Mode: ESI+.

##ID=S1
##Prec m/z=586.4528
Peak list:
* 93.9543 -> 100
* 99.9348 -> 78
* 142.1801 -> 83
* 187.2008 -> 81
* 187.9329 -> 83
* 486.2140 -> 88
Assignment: No confident match or formula. Elutes at 1357 s. Energy setting: 23.

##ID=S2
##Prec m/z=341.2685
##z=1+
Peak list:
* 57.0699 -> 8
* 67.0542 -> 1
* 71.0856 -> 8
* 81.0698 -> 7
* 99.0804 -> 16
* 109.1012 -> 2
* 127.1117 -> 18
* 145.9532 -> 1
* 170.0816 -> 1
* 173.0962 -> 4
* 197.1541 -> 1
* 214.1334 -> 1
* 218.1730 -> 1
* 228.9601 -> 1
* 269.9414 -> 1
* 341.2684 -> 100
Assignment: Composition C20H37O4+; not identified further. Confidence 0.98. Elutes at 1664 s. Energy setting: 23.
Peak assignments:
57.0699 C4H9+
67.0542 C5H7+
71.0856 C5H11+
81.0698 C6H9+
99.0804 C6H11O+
109.1012 C8H13+
127.1117 C8H15O+
173.0962 C12H13O+ loss of C8H24O3
197.1541 C12H21O2+ loss of C8H16O2
341.2684 precursor

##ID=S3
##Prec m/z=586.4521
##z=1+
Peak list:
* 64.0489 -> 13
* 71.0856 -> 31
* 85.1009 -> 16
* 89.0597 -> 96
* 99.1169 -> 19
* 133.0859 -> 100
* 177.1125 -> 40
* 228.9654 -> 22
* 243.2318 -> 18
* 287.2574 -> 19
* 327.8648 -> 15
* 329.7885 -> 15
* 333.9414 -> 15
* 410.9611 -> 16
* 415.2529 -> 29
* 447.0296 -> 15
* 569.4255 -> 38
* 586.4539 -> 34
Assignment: C29H64NO10+; most likely C29H60O10 as [M+NH4]+. No structure assigned. Class: Organooxygen compounds. Confidence 0.95. Elutes at 1603 s. Energy setting: 23.
Peak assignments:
71.0856 C5H11+
85.1009 C6H13+
89.0597 C4H9O2+
99.1169 C7H15+
133.0859 C6H13O3+
177.1125 C8H17O4+
243.2318 C15H31O2+
287.2574 C17H35O3+
415.2529 C18H39O10+ loss of C11H25N
569.4255 C29H61O10+ loss of NH3
586.4539 precursor
Chance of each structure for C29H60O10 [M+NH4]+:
CCCCCCCCCCCOCCOCCOCCOCCOCCOCCOCCOCCOCCO, p=52%
other, p=48%

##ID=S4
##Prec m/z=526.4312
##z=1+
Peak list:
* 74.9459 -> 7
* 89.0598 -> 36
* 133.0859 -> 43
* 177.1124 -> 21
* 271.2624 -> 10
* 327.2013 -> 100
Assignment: C27H60NO8+; most likely C27H56O8 as [M+NH4]+. No structure assigned. Class: Organooxygen compounds. Confidence 0.96. Elutes at 1612 s. Energy setting: 23.
Peak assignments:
271.2624 C17H35O2+
327.2013 C14H31O8+ loss of C13H29N
Chance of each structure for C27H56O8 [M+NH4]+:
CCCCCCCCCCCCCOCCOCCOCCOCCOCCOCCOCCO, p=19%
CCCCCCCCCCCC(C)OCCOCCOCCOCCOCCOCCOCCO (in silico), p=10%
other, p=71%

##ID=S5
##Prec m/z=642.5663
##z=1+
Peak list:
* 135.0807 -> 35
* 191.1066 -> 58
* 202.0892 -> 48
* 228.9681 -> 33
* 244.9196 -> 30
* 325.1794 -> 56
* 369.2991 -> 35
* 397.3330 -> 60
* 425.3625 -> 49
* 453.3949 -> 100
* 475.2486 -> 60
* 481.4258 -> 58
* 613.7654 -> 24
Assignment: Best ion formula, uncertain: C38H76NO6+. Elutes at 1308 s. Energy setting: 23.
Peak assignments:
135.0807 C9H11O+
191.1066 C12H15O2+
369.2991 C22H41O4+
425.3625 C26H49O4+
453.3949 C28H53O4+ loss of C10H23NO2
481.4258 C30H57O4+ loss of C8H19NO2

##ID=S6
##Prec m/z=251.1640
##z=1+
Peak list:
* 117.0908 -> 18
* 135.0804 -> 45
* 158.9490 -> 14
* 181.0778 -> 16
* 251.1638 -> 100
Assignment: Composition C15H23O3+; not identified further. Confidence 0.98. Elutes at 1516 s. Energy setting: 23.
Peak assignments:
117.0908 C6H13O2+ loss of C9H10O
135.0804 C9H11O+ loss of C6H12O2
251.1638 precursor

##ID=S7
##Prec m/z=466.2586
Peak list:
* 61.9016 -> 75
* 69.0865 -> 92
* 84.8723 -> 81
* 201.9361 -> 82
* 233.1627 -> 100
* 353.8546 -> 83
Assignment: No annotation. Elutes at 1459 s. Energy setting: 23.

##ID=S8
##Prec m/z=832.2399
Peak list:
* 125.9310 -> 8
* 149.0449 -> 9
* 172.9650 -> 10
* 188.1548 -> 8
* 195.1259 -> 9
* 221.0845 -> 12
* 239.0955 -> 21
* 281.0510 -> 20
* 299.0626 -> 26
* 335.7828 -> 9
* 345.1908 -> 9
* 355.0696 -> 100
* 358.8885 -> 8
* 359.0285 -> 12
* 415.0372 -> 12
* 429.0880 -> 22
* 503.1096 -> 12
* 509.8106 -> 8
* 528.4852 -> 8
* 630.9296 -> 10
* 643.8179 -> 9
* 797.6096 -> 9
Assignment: No confident match or formula. Elutes at 1450 s. Energy setting: 23.

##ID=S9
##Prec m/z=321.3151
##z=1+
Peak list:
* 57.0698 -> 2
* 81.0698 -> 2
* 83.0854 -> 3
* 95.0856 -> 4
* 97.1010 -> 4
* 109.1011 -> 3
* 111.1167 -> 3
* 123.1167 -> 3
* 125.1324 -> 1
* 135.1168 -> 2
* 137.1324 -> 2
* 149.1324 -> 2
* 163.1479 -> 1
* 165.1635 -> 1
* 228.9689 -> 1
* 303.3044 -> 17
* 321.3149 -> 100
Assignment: Composition C22H41O+; not identified further. Class: Fatty Acyls. Confidence 1.00. Elutes at 1654 s. Energy setting: 23.
Peak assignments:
57.0698 C4H9+
81.0698 C6H9+
83.0854 C6H11+
95.0856 C7H11+
97.1010 C7H13+
109.1011 C8H13+
111.1167 C8H15+
123.1167 C9H15+ loss of C13H26O
125.1324 C9H17+ loss of C13H24O
135.1168 C10H15+ loss of C12H26O
137.1324 C10H17+ loss of C12H24O
149.1324 C11H17+ loss of C11H24O
163.1479 C12H19+ loss of C10H22O
165.1635 C12H21+ loss of C10H20O
303.3044 C22H39+ loss of H2O
321.3149 precursor

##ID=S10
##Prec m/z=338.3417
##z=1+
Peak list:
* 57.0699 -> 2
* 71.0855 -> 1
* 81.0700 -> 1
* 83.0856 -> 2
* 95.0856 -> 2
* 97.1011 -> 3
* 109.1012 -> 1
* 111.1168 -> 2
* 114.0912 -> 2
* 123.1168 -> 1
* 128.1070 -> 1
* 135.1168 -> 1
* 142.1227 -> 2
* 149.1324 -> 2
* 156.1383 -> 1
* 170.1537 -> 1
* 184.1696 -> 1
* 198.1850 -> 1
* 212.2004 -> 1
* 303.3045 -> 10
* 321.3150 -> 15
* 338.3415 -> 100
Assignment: C22H44NO+; most likely C22H43NO as [M+H]+. No structure assigned. Class: Fatty Acyls. Confidence 1.00. Elutes at 1650 s. Energy setting: 23.
Peak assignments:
57.0699 C4H9+
71.0855 C5H11+
81.0700 C6H9+
83.0856 C6H11+
95.0856 C7H11+
97.1011 C7H13+
109.1012 C8H13+
111.1168 C8H15+
114.0912 C6H12NO+
123.1168 C9H15+
128.1070 C7H14NO+
135.1168 C10H15+
142.1227 C8H16NO+ loss of C14H28
149.1324 C11H17+ loss of C11H27NO
156.1383 C9H18NO+ loss of C13H26
170.1537 C10H20NO+ loss of C12H24
184.1696 C11H22NO+ loss of C11H22
198.1850 C12H24NO+ loss of C10H20
212.2004 C13H26NO+ loss of C9H18
303.3045 C22H39+ loss of H2O + NH3
321.3150 C22H41O+ loss of NH3
338.3415 precursor

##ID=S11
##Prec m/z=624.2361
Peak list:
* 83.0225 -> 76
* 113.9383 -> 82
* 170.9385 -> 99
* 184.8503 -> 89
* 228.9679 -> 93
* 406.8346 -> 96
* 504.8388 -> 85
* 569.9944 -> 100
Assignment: No annotation. Elutes at 1528 s. Energy setting: 23.

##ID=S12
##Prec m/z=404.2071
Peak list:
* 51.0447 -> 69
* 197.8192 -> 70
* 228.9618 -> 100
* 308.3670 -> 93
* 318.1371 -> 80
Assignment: Unassigned. Elutes at 1327 s. Energy setting: 23.

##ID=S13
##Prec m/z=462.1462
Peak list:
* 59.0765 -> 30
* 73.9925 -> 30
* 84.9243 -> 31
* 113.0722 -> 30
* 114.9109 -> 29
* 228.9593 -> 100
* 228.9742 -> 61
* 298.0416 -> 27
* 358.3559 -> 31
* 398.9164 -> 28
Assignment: No confident match or formula. Elutes at 1531 s. Energy setting: 23.

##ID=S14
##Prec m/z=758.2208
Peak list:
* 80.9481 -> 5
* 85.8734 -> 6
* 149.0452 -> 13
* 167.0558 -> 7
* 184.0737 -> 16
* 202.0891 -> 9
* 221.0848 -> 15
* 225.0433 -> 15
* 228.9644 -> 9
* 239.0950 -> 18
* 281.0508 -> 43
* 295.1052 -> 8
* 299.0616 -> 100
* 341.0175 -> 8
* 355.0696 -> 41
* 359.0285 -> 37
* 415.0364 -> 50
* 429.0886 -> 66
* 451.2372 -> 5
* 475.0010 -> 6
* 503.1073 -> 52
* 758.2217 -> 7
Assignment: No annotation. Elutes at 1642 s. Energy setting: 23.

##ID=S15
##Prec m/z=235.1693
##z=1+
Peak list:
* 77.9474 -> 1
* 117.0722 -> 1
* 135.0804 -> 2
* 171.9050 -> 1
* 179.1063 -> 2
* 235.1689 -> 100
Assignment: Composition C15H23O2+; not identified further. Confidence 0.97. Elutes at 1353 s. Energy setting: 23.
Peak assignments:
135.0804 C9H11O+ loss of C6H12O
179.1063 C11H15O2+ loss of C4H8
235.1689 precursor
Chance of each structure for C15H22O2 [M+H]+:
2-(3-hydroxy-4-methylphenyl)-6-methylheptan-4-one, Cc1ccc(C(C)CC(=O)CC(C)C)cc1O, p=11%
2-ethyl-4,5,5-trimethyl-2-phenyl-1,3-dioxane, CCC1(c2ccccc2)OCC(C)(C)C(C)O1, p=5%
2-ethyl-4,4,6-trimethyl-2-phenyl-1,3-dioxane, CCC1(c2ccccc2)OC(C)CC(C)(C)O1, p=5%
other, p=79%

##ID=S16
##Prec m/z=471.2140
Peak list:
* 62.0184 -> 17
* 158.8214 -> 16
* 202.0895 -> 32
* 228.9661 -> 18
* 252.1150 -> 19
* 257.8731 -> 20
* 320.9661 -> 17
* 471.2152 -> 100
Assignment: No annotation. Elutes at 1500 s. Energy setting: 23.

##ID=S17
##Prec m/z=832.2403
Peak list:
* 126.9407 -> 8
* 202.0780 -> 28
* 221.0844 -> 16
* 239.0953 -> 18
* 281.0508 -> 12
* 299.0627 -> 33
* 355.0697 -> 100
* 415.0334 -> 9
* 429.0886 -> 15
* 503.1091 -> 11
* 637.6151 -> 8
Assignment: No confident match or formula. Elutes at 1361 s. Energy setting: 23.

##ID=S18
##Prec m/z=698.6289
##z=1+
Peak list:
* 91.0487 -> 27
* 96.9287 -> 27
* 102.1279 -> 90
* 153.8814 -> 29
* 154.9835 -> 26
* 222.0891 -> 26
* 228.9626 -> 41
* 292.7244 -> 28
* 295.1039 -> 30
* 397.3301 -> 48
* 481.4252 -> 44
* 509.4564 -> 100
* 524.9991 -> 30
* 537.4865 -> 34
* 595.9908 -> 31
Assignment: Composition C42H84NO6+; not identified further. Class: Glycerolipids. Confidence 0.93. Elutes at 1304 s. Energy setting: 23.
Peak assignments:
397.3301 C24H45O4+
481.4252 C30H57O4+
509.4564 C32H61O4+ loss of C10H23NO2
537.4865 C34H65O4+ loss of C8H19NO2

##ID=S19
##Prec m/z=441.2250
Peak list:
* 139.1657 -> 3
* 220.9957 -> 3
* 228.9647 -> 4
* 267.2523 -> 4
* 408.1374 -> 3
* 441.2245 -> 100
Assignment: No annotation. Elutes at 1389 s. Energy setting: 23.

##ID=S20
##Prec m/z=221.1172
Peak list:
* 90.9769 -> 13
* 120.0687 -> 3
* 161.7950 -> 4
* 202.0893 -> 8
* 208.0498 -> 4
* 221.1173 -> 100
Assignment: Unassigned. Elutes at 1545 s. Energy setting: 23.

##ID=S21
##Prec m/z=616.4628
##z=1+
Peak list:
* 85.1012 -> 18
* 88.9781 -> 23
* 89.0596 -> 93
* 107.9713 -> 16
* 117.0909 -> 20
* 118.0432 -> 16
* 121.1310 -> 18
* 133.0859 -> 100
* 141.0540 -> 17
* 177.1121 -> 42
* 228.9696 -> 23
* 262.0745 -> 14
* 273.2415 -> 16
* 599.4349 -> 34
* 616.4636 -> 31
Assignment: C30H66NO11+; most likely C30H62O11 as [M+NH4]+. No structure assigned. Class: Organooxygen compounds. Confidence 0.94. Elutes at 1597 s. Energy setting: 23.
Peak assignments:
85.1012 C6H13+
89.0596 C4H9O2+
117.0909 C6H13O2+
133.0859 C6H13O3+
141.0540 C7H9O3+
177.1121 C8H17O4+
273.2415 C16H33O3+
599.4349 C30H63O11+ loss of NH3
616.4636 precursor
Chance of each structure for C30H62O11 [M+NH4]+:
CCCCCCCCCCOCCOCCOCCOCCOCCOCCOCCOCCOCCOCCO, p=51%
other, p=49%

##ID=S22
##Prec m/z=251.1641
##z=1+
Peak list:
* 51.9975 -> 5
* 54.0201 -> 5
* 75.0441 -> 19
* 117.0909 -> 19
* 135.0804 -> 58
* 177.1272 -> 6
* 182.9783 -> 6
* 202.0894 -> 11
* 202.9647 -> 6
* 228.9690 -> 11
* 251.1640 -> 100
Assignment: Composition C15H23O3+; not identified further. Confidence 1.00. Elutes at 1609 s. Energy setting: 23.
Peak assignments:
75.0441 C3H7O2+ loss of C12H16O
117.0909 C6H13O2+ loss of C9H10O
135.0804 C9H11O+ loss of C6H12O2
177.1272 C12H17O+ loss of C3H6O2
251.1640 precursor

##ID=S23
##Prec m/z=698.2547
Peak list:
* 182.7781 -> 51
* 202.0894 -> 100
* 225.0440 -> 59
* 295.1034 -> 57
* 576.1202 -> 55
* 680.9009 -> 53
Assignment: No confident match or formula. Elutes at 1495 s. Energy setting: 23.

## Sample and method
Source: Homo sapiens
Acquired on: Thermo Orbitrap Exploris 240
Preparation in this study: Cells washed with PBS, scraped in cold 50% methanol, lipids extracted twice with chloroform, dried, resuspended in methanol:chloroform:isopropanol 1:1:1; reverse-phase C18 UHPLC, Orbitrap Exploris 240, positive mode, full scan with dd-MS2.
Run details: material: cultured fibroblast cells; strain: HFF-hTERT fibroblasts; time: 72 hours post infection; treatment: HCMV infection (TB40/E-GFP)
Data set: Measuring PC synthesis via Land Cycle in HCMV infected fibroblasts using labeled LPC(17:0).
